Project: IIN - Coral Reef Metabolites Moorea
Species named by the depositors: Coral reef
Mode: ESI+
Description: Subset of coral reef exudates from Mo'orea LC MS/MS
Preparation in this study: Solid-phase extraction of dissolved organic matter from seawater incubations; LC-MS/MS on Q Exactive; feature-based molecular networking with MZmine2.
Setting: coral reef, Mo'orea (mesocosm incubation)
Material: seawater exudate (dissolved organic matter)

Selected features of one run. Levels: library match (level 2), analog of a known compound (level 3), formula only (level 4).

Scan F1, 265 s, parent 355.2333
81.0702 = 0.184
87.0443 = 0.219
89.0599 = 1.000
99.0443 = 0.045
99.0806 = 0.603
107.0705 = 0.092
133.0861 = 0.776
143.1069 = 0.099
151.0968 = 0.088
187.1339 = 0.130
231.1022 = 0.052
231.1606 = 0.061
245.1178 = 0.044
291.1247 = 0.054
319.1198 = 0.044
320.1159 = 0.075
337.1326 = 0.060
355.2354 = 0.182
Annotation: Ion C16H35O8+, likely [M+H]+ of C16H34O8; structure open.
Fragment ions: 355.2354 = C16H35O8+ (precursor); 187.1339 = C10H19O3+; 151.0968 = C6H15O4+; 143.1069 = C8H15O2+; 133.0861 = C6H13O3+; 107.0705 = C4H11O3+; 99.0806 = C6H11O+; 99.0443 = C5H7O2+; 89.0599 = C4H9O2+; 87.0443 = C4H7O2+; 81.0702 = C6H9+

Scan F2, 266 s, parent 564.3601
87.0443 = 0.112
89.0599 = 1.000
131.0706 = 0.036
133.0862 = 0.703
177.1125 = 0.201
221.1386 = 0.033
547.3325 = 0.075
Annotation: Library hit: dodecaethylene glycol; C24H50O13; [M+NH4]+; OCCOCCOCCOCCOCCOCCOCCOCCOCCOCCOCCOCCO.
Fragment ions: 547.3325 = C24H51O13+ (loss of NH3); 221.1386 = C10H21O5+ from *CCOCCOCCOCCOCCO; 177.1125 = C8H17O4+ from *CCOCCOCCOCCO; 133.0862 = C6H13O3+ from *CCOCCOCCO; 131.0706 = C6H11O3+; 89.0599 = C4H9O2+ from *CCOCCO; 87.0443 = C4H7O2+

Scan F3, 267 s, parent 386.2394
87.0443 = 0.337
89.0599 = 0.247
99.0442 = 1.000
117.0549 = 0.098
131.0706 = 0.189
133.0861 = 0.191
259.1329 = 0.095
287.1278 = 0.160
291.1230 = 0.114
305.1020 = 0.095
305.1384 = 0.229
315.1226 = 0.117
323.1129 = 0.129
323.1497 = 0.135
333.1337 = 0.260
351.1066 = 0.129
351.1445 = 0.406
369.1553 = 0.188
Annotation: Ion C16H36NO9+, likely [M+NH4]+ of C16H32O9; structure open.
Chance of each structure for C16H32O9 [M+NH4]+: COC(=O)CCOCCOCCOCCOCCOCCOCCO 10%; something else 90%
Fragment ions: 133.0861 = C6H13O3+; 131.0706 = C6H11O3+; 117.0549 = C5H9O3+; 99.0442 = C5H7O2+; 89.0599 = C4H9O2+; 87.0443 = C4H7O2+

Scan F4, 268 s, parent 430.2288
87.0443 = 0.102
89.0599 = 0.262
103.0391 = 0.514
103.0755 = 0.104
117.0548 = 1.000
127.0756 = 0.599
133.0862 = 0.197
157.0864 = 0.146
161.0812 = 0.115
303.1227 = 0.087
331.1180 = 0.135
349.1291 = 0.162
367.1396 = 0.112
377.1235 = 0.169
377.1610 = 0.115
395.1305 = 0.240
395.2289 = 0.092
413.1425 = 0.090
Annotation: Ion C17H36NO11+, likely [M+NH4]+ of C17H32O11; structure open. Class: Carboxylic acids and derivatives.
Chance of each structure for C17H32O11 [M+NH4]+: COC(=O)COCCOCCOCCOCCOCCOCCOCC(=O)O 44%; something else 56%
Fragment ions: 161.0812 = C7H13O4+; 157.0864 = C8H13O3+; 133.0862 = C6H13O3+; 127.0756 = C7H11O2+; 117.0548 = C5H9O3+; 103.0755 = C5H11O2+; 103.0391 = C4H7O3+; 89.0599 = C4H9O2+; 87.0443 = C4H7O2+

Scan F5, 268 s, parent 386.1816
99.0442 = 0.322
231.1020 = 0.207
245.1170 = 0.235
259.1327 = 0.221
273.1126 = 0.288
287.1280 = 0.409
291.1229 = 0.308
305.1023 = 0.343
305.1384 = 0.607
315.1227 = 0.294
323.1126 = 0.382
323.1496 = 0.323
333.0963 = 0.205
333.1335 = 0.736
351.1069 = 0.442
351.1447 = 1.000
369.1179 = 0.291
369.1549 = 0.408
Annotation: Unknown.

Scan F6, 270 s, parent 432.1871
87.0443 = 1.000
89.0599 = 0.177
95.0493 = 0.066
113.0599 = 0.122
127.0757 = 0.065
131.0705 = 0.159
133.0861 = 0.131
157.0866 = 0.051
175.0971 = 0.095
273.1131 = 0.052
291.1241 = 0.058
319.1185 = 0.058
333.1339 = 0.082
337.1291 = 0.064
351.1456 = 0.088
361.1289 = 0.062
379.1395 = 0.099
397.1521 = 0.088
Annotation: Tentative composition C19H30NO10+. Another ion of the same compound would help confirm this.
Fragment ions: 379.1395 = C19H23O8+ (loss of 2 H2O + NH3); 361.1289 = C19H21O7+ (loss of H9NO3); 337.1291 = C17H21O7+ (loss of C2H9NO3); 333.1339 = C18H21O6+ (loss of CH9NO4); 319.1185 = C17H19O6+; 291.1241 = C16H19O5+; 273.1131 = C16H17O4+; 175.0971 = C8H15O4+; 157.0866 = C8H13O3+; 133.0861 = C6H13O3+; 131.0705 = C6H11O3+; 127.0757 = C7H11O2+; 113.0599 = C6H9O2+; 95.0493 = C6H7O+; 89.0599 = C4H9O2+; 87.0443 = C4H7O2+

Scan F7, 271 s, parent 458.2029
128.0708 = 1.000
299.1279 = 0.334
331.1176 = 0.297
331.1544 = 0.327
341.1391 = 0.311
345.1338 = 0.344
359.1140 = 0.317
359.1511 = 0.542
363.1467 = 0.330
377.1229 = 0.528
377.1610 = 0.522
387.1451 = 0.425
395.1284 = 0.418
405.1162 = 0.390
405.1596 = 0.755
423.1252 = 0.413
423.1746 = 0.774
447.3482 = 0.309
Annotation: Ion formula C21H32NO10+; adduct and structure open.
Fragment ions: 387.1451 = C21H23O7+ (loss of H9NO3); 377.1610 = C20H25O7+ (loss of CH7NO3); 377.1229 = C19H21O8+ (loss of C2H11NO2); 359.1140 = C19H19O7+ (loss of C2H13NO3); 345.1338 = C19H21O6+; 341.1391 = C20H21O5+; 331.1544 = C19H23O5+; 331.1176 = C18H19O6+; 299.1279 = C18H19O4+

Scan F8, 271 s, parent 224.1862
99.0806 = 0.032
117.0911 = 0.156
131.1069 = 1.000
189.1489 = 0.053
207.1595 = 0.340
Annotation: Ion C10H26NO4+, likely [M+NH4]+ of C10H22O4; structure open. Class: Organooxygen compounds.
Chance of each structure for C10H22O4 [M+NH4]+: COCC(C)OCC(C)OCC(C)O 8%; 3-[3-(3-methoxypropoxy)propoxy]propan-1-ol, COCCCOCCCOCCCO 7%; 1-[1-(2-methoxypropoxy)propan-2-yloxy]propan-2-ol, COC(C)COCC(C)OCC(C)O 7%; 1-[2-(2-methoxypropoxy)propoxy]propan-2-ol, COC(C)COC(C)COCC(C)O 3%; something else 75%
Fragment ions: 207.1595 = C10H23O4+ (loss of NH3); 189.1489 = C10H21O3+ (loss of H2O + NH3); 131.1069 = C7H15O2+ (loss of C3H11NO2); 117.0911 = C6H13O2+

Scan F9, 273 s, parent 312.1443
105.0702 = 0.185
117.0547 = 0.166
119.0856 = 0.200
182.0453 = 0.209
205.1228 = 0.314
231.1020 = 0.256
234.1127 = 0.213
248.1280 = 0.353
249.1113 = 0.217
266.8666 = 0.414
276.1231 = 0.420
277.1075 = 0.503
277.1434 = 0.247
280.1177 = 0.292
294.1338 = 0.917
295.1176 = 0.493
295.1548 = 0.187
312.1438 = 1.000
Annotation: Ion formula C15H22NO6+; adduct and structure open.
Fragment ions: 312.1438 = C15H22NO6+ (precursor); 295.1176 = C15H19O6+ (loss of NH3); 294.1338 = C15H20NO5+ (loss of H2O); 280.1177 = C14H18NO5+ (loss of CH4O); 277.1075 = C15H17O5+ (loss of H2O + NH3); 276.1231 = C15H18NO4+ (loss of 2 H2O); 248.1280 = C14H18NO3+ (loss of CH2O2 + H2O); 234.1127 = C13H16NO3+ (loss of C2H6O3); 231.1020 = C14H15O3+ (loss of CH7NO3); 205.1228 = C13H17O2+; 182.0453 = C8H8NO4+; 119.0856 = C9H11+; 117.0547 = C5H9O3+; 105.0702 = C8H9+

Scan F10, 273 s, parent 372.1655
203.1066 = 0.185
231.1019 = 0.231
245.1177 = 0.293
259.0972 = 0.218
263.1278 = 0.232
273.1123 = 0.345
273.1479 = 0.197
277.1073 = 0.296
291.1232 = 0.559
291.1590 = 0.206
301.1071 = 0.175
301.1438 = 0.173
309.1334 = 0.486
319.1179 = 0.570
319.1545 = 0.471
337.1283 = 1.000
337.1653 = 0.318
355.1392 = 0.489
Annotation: Ion C17H26NO8+, likely [M+NH4]+ of C17H22O8; structure open.
Fragment ions: 355.1392 = C17H23O8+ (loss of NH3); 337.1283 = C17H21O7+ (loss of H2O + NH3); 319.1179 = C17H19O6+ (loss of 2 H2O + NH3); 309.1334 = C16H21O6+ (loss of CH5NO2); 301.1071 = C17H17O5+ (loss of H9NO3); 291.1232 = C16H19O5+ (loss of CH7NO3); 277.1073 = C15H17O5+ (loss of C2H9NO3); 273.1123 = C16H17O4+ (loss of CH9NO4); 263.1278 = C15H19O4+; 259.0972 = C15H15O4+; 245.1177 = C15H17O3+; 231.1019 = C14H15O3+; 203.1066 = C13H15O2+

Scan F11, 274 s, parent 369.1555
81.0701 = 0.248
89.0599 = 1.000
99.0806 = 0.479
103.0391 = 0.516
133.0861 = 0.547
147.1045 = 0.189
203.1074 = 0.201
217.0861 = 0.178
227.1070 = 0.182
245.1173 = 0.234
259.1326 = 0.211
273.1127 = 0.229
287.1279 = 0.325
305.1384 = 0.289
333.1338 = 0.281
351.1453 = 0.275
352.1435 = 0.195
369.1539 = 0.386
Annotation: Ion formula C18H25O8+; adduct and structure open.
Fragment ions: 369.1539 = C18H25O8+ (precursor); 351.1453 = C18H23O7+ (loss of H2O); 333.1338 = C18H21O6+ (loss of 2 H2O); 305.1384 = C17H21O5+ (loss of CH2O2 + H2O); 287.1279 = C17H19O4+ (loss of CH6O4); 273.1127 = C16H17O4+ (loss of C2H8O4); 259.1326 = C16H19O3+; 245.1173 = C15H17O3+; 227.1070 = C15H15O2+; 217.0861 = C13H13O3+; 203.1074 = C13H15O2+; 133.0861 = C6H13O3+; 103.0391 = C4H7O3+; 99.0806 = C6H11O+; 89.0599 = C4H9O2+; 81.0701 = C6H9+

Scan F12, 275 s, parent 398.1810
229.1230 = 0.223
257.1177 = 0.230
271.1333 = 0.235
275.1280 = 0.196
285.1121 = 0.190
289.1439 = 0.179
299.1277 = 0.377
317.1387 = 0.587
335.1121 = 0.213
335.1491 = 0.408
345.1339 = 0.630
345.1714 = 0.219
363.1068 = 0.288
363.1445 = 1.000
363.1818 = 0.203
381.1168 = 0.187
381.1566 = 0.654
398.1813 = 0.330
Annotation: Ion C19H28NO8+, likely [M+NH4]+ of C19H24O8; structure open.
Fragment ions: 398.1813 = C19H28NO8+ (precursor); 363.1445 = C19H23O7+ (loss of H2O + NH3); 345.1339 = C19H21O6+ (loss of 2 H2O + NH3); 335.1491 = C18H23O6+ (loss of CH5NO2); 335.1121 = C17H19O7+ (loss of C2H9NO); 317.1387 = C18H21O5+ (loss of CH7NO3); 299.1277 = C18H19O4+ (loss of CH9NO4); 289.1439 = C17H21O4+; 285.1121 = C17H17O4+; 275.1280 = C16H19O4+; 271.1333 = C17H19O3+; 257.1177 = C16H17O3+; 229.1230 = C15H17O2+

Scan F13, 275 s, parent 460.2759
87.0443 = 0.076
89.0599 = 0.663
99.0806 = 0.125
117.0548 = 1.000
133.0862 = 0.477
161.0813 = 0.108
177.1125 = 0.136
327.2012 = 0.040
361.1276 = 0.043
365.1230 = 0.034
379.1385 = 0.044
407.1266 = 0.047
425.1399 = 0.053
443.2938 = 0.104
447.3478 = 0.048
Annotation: Ion C19H42NO11+, likely [M+NH4]+ of C19H38O11; structure open. Class: Carboxylic acids and derivatives.
Chance of each structure for C19H38O11 [M+NH4]+: COC(=O)COCCOCCOCCOCCOCCOCCOCCOCCO 23%; O=C(O)CCOCCOCCOCCOCCOCCOCCOCCOCCO 7%; something else 70%
Fragment ions: 177.1125 = C8H17O4+; 161.0813 = C7H13O4+; 133.0862 = C6H13O3+; 117.0548 = C5H9O3+; 99.0806 = C6H11O+; 89.0599 = C4H9O2+; 87.0443 = C4H7O2+

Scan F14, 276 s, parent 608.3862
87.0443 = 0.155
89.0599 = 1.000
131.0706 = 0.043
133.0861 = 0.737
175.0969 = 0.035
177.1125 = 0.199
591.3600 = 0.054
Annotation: Tentative: HO-PEG13-OH (C26H54O14, [M+NH4]+), OCCOCCOCCOCCOCCOCCOCCOCCOCCOCCOCCOCCOCCO, or a close isomer.
Fragment ions: 177.1125 = C8H17O4+; 133.0861 = C6H13O3+; 89.0599 = C4H9O2+; 87.0443 = C4H7O2+

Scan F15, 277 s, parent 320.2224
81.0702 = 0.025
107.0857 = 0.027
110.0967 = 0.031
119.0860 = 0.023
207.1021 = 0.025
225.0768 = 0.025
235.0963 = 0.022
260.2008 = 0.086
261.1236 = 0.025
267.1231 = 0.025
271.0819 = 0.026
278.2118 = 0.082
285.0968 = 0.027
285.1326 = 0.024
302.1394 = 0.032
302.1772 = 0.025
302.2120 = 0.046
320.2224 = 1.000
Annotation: Ion formula C19H30NO3+; adduct and structure open.
Fragment ions: 320.2224 = C19H30NO3+ (precursor); 302.2120 = C19H28NO2+ (loss of H2O); 278.2118 = C17H28NO2+ (loss of C2H2O); 260.2008 = C17H26NO+ (loss of C2H4O2); 207.1021 = C12H15O3+; 119.0860 = C9H11+; 110.0967 = C7H12N+; 107.0857 = C8H11+; 81.0702 = C6H9+

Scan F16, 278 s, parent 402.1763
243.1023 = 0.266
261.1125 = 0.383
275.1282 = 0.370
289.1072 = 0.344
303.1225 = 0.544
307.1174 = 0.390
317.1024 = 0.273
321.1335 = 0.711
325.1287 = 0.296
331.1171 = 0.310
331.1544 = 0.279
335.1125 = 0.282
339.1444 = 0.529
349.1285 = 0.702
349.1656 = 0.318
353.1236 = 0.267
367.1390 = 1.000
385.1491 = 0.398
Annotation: Ion C18H28NO9+, likely [M+NH4]+ of C18H24O9; structure open.
Fragment ions: 385.1491 = C18H25O9+ (loss of NH3); 367.1390 = C18H23O8+ (loss of H2O + NH3); 353.1236 = C17H21O8+ (loss of CH7NO); 349.1285 = C18H21O7+ (loss of 2 H2O + NH3); 339.1444 = C17H23O7+ (loss of CH5NO2); 335.1125 = C17H19O7+ (loss of CH9NO2); 331.1171 = C18H19O6+ (loss of H9NO3); 325.1287 = C16H21O7+ (loss of C2H7NO2); 321.1335 = C17H21O6+ (loss of CH7NO3); 317.1024 = C17H17O6+ (loss of CH11NO3); 307.1174 = C16H19O6+ (loss of C2H9NO3); 303.1225 = C17H19O5+ (loss of CH9NO4); 289.1072 = C16H17O5+; 275.1282 = C16H19O4+; 261.1125 = C15H17O4+; 243.1023 = C15H15O3+

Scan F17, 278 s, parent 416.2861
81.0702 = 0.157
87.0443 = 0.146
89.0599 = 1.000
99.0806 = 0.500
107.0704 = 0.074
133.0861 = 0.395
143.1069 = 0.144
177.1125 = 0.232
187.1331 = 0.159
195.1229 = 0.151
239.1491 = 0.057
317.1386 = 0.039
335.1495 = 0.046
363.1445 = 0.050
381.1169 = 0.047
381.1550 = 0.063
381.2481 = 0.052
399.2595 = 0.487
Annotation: Ion C18H42NO9+, likely [M+NH4]+ of C18H38O9; structure open.
Fragment ions: 399.2595 = C18H39O9+ (loss of NH3); 381.2481 = C18H37O8+ (loss of H2O + NH3); 239.1491 = C10H23O6+; 195.1229 = C8H19O5+; 187.1331 = C10H19O3+; 177.1125 = C8H17O4+; 143.1069 = C8H15O2+; 133.0861 = C6H13O3+; 107.0704 = C4H11O3+; 99.0806 = C6H11O+; 89.0599 = C4H9O2+; 87.0443 = C4H7O2+; 81.0702 = C6H9+

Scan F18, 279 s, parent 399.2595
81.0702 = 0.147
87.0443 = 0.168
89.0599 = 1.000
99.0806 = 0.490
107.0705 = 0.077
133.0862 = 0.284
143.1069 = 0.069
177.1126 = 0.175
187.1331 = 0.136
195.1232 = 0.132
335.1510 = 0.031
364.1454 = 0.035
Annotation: Ion C18H39O9+, likely [M+H]+ of C18H38O9; structure open.
Fragment ions: 195.1232 = C8H19O5+; 187.1331 = C10H19O3+; 177.1126 = C8H17O4+; 143.1069 = C8H15O2+; 133.0862 = C6H13O3+; 107.0705 = C4H11O3+; 99.0806 = C6H11O+; 89.0599 = C4H9O2+; 87.0443 = C4H7O2+; 81.0702 = C6H9+

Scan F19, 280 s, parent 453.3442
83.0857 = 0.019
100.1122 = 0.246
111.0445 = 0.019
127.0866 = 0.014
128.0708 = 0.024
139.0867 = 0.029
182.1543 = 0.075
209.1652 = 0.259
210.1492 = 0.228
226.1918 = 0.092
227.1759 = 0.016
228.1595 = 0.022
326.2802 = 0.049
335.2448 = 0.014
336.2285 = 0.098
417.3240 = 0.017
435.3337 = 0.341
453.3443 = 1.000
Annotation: Ion formula C24H45N4O4+; adduct and structure open.
Fragment ions: 453.3443 = C24H45N4O4+ (precursor); 435.3337 = C24H43N4O3+ (loss of H2O); 417.3240 = C24H41N4O2+ (loss of 2 H2O); 336.2285 = C18H30N3O3+; 335.2448 = C18H31N4O2+; 326.2802 = C18H36N3O2+; 228.1595 = C12H22NO3+; 227.1759 = C12H23N2O2+; 226.1918 = C12H24N3O+; 210.1492 = C12H20NO2+; 209.1652 = C12H21N2O+; 182.1543 = C11H20NO+; 139.0867 = C7H11N2O+; 128.0708 = C6H10NO2+; 127.0866 = C6H11N2O+; 111.0445 = C6H7O2+; 100.1122 = C6H14N+; 83.0857 = C6H11+

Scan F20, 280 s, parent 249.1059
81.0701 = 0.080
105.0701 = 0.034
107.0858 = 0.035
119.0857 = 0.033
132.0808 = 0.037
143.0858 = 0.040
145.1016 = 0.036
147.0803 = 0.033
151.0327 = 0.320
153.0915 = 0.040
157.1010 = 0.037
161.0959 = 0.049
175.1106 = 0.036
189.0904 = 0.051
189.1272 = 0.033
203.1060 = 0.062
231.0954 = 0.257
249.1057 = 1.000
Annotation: Tentative composition C13H17N2OS+.
Fragment ions: 249.1057 = C13H17N2OS+ (precursor); 231.0954 = C13H15N2S+ (loss of H2O); 189.1272 = C13H17O+ (loss of N2S); 161.0959 = C11H13O+ (loss of C2H4N2S); 157.1010 = C12H13+ (loss of CH4N2OS); 151.0327 = C7H7N2S+ (loss of C6H10O); 147.0803 = C10H11O+; 145.1016 = C11H13+; 143.0858 = C11H11+; 132.0808 = C9H10N+; 119.0857 = C9H11+; 107.0858 = C8H11+; 105.0701 = C8H9+; 81.0701 = C6H9+

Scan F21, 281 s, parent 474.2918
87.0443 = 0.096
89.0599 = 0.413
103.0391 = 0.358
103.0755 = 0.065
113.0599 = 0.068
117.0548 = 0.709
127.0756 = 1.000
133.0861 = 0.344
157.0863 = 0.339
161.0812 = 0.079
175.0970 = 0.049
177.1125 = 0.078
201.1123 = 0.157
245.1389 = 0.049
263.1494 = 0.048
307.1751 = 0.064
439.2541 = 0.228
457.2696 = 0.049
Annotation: Ion C20H44NO11+, likely [M+NH4]+ of C20H40O11; structure open.
Fragment ions: 439.2541 = C20H39O10+ (loss of H2O + NH3); 245.1389 = C12H21O5+; 201.1123 = C10H17O4+; 177.1125 = C8H17O4+; 175.0970 = C8H15O4+; 161.0812 = C7H13O4+; 157.0863 = C8H13O3+; 133.0861 = C6H13O3+; 127.0756 = C7H11O2+; 117.0548 = C5H9O3+; 113.0599 = C6H9O2+; 103.0755 = C5H11O2+; 103.0391 = C4H7O3+; 89.0599 = C4H9O2+; 87.0443 = C4H7O2+

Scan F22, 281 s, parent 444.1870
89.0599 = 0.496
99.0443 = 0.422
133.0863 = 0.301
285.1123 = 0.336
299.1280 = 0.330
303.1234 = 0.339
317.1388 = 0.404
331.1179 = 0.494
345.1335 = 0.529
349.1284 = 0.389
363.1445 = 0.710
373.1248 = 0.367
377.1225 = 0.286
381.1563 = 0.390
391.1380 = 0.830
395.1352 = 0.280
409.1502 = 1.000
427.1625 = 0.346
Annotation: Ion C20H30NO10+, likely [M+NH4]+ of C20H26O10; structure open.
Fragment ions: 409.1502 = C20H25O9+ (loss of H2O + NH3); 395.1352 = C19H23O9+ (loss of CH7NO); 391.1380 = C20H23O8+ (loss of 2 H2O + NH3); 377.1225 = C19H21O8+ (loss of CH9NO2); 363.1445 = C19H23O7+ (loss of CH7NO3); 349.1284 = C18H21O7+ (loss of C2H9NO3); 345.1335 = C19H21O6+ (loss of CH9NO4); 331.1179 = C18H19O6+; 317.1388 = C18H21O5+; 303.1234 = C17H19O5+; 299.1280 = C18H19O4+; 285.1123 = C17H17O4+; 133.0863 = C6H13O3+; 99.0443 = C5H7O2+; 89.0599 = C4H9O2+

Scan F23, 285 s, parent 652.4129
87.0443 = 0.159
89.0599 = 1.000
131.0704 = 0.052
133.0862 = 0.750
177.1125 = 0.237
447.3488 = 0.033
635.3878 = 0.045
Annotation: C28H58O15, [M+NH4]+: HO-PEG14-OH or an isomer (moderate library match). C(CO)OCCOCCOCCOCCOCCOCCOCCOCCOCCOCCOCCOCCOCCO.
Fragment ions: 635.3878 = C28H59O15+ (loss of NH3); 177.1125 = C8H17O4+; 133.0862 = C6H13O3+; 131.0704 = C6H11O3+; 89.0599 = C4H9O2+; 87.0443 = C4H7O2+

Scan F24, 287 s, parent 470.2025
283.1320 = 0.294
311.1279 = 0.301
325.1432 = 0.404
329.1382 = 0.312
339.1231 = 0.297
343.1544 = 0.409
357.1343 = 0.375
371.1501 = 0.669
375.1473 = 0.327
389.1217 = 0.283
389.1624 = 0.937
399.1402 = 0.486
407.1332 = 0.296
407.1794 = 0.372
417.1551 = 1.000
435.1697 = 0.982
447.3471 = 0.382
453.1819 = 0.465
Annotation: Ion formula C22H32NO10+; adduct and structure open.
Fragment ions: 417.1551 = C22H25O8+ (loss of 2 H2O + NH3); 407.1794 = C17H29NO10+•; 407.1332 = C20H23O9+ (loss of C2H9NO); 371.1501 = C21H23O6+ (loss of CH9NO4); 357.1343 = C20H21O6+; 343.1544 = C20H23O5+; 339.1231 = C20H19O5+; 329.1382 = C19H21O5+; 325.1432 = C20H21O4+; 311.1279 = C19H19O4+

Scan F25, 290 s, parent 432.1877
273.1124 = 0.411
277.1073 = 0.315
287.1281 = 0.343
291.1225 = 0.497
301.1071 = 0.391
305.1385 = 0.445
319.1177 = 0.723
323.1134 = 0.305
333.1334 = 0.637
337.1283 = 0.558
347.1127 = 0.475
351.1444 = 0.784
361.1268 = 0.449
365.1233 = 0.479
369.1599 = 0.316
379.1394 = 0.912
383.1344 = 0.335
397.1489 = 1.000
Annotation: Ion C19H30NO10+, likely [M+NH4]+ of C19H26O10; structure open.
Fragment ions: 397.1489 = C19H25O9+ (loss of H2O + NH3); 383.1344 = C18H23O9+ (loss of CH7NO); 379.1394 = C19H23O8+ (loss of 2 H2O + NH3); 365.1233 = C18H21O8+ (loss of CH9NO2); 351.1444 = C18H23O7+ (loss of CH7NO3); 347.1127 = C18H19O7+ (loss of CH11NO3); 337.1283 = C17H21O7+ (loss of C2H9NO3); 333.1334 = C18H21O6+ (loss of CH9NO4); 323.1134 = C16H19O7+; 319.1177 = C17H19O6+; 305.1385 = C17H21O5+; 301.1071 = C17H17O5+; 291.1225 = C16H19O5+; 287.1281 = C17H19O4+; 273.1124 = C16H17O4+

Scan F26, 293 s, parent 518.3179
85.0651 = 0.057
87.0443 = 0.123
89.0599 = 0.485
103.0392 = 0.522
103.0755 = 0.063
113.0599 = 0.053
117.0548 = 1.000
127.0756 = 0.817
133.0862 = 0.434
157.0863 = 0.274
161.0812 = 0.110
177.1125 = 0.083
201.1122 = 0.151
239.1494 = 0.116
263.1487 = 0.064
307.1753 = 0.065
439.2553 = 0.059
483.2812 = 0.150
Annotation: Ion C22H48NO12+, likely [M+NH4]+ of C22H44O12; structure open.
Fragment ions: 483.2812 = C22H43O11+ (loss of H2O + NH3); 439.2553 = C20H39O10+ (loss of C2H9NO2); 263.1487 = C12H23O6+; 239.1494 = C10H23O6+; 201.1122 = C10H17O4+; 177.1125 = C8H17O4+; 161.0812 = C7H13O4+; 157.0863 = C8H13O3+; 133.0862 = C6H13O3+; 127.0756 = C7H11O2+; 117.0548 = C5H9O3+; 113.0599 = C6H9O2+; 103.0755 = C5H11O2+; 103.0392 = C4H7O3+; 89.0599 = C4H9O2+; 87.0443 = C4H7O2+; 85.0651 = C5H9O+

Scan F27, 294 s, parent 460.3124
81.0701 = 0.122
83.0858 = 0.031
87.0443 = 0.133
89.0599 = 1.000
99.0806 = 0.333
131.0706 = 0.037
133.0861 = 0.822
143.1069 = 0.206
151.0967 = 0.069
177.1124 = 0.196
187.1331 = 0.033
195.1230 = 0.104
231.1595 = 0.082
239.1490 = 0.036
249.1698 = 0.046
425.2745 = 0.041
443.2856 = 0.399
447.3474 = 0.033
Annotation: Ion C20H46NO10+, likely [M+NH4]+ of C20H42O10; structure open. Class: Organooxygen compounds.
Fragment ions: 443.2856 = C20H43O10+ (loss of NH3); 425.2745 = C20H41O9+ (loss of H2O + NH3); 249.1698 = C12H25O5+; 231.1595 = C12H23O4+; 195.1230 = C8H19O5+; 177.1124 = C8H17O4+; 151.0967 = C6H15O4+; 143.1069 = C8H15O2+; 133.0861 = C6H13O3+; 99.0806 = C6H11O+; 89.0599 = C4H9O2+; 87.0443 = C4H7O2+; 81.0701 = C6H9+

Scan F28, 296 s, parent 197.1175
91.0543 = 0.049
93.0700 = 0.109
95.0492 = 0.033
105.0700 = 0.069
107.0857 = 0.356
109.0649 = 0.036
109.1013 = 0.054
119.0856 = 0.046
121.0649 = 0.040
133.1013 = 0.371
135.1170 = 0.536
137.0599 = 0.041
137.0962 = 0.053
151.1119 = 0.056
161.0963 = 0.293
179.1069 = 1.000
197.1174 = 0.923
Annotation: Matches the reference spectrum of Loliolide. Formula C11H16O3, ion [M+H]+, structure C1(=O)C=C2C(C)(C)CC(O)CC2(C)O1. Class: Organoheterocyclic compounds / Benzofurans.
Fragment ions: 197.1174 = C11H17O3+ (precursor); 179.1069 = C11H15O2+ (loss of H2O); 161.0963 = C11H13O+ (loss of 2 H2O); 151.1119 = C10H15O+ (loss of CH2O2); 137.0962 = C9H13O+ (loss of C2H4O2); 137.0599 = C8H9O2+ (loss of C3H8O); 135.1170 = C10H15+ (loss of CH2O3); 133.1013 = C10H13+ (loss of CH2O2 + H2O); 121.0649 = C8H9O+ (loss of C3H8O2); 119.0856 = C9H11+ (loss of C2H6O3); 109.1013 = C8H13+ (loss of C3H4O3); 109.0649 = C7H9O+ (loss of C4H8O2); 107.0857 = C8H11+ (loss of C3H6O3); 105.0700 = C8H9+ (loss of C3H8O3); 95.0492 = C6H7O+; 93.0700 = C7H9+; 91.0543 = C7H7+

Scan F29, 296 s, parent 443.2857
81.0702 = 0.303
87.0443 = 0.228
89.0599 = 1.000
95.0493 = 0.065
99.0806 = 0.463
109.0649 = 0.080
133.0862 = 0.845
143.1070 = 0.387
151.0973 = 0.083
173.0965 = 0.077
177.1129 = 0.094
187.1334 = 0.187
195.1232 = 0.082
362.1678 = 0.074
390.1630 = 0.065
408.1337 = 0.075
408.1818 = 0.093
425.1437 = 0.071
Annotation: Ion C20H43O10+, likely [M+H]+ of C20H42O10; structure open. Class: Organooxygen compounds.
Chance of each structure for C20H42O10 [M+H]+: CCC(CO)(COCCOCCOCCO)COCCOCCOCCOCCO (in silico) 8%; CCC(COCCOCCO)(COCCOCCO)COCCOCCOCCO 7%; CCC(O)COCCOCCOCCOCCOCCOCCOCCOCCO 4%; OCCOCCOCCOCCOCCCCC(O)COCCOCCOCCO (in silico) 3%; something else 78%
Fragment ions: 195.1232 = C8H19O5+; 187.1334 = C10H19O3+; 177.1129 = C8H17O4+; 173.0965 = C12H13O+; 151.0973 = C6H15O4+; 143.1070 = C8H15O2+; 133.0862 = C6H13O3+; 109.0649 = C7H9O+; 99.0806 = C6H11O+; 95.0493 = C6H7O+; 89.0599 = C4H9O2+; 87.0443 = C4H7O2+; 81.0702 = C6H9+
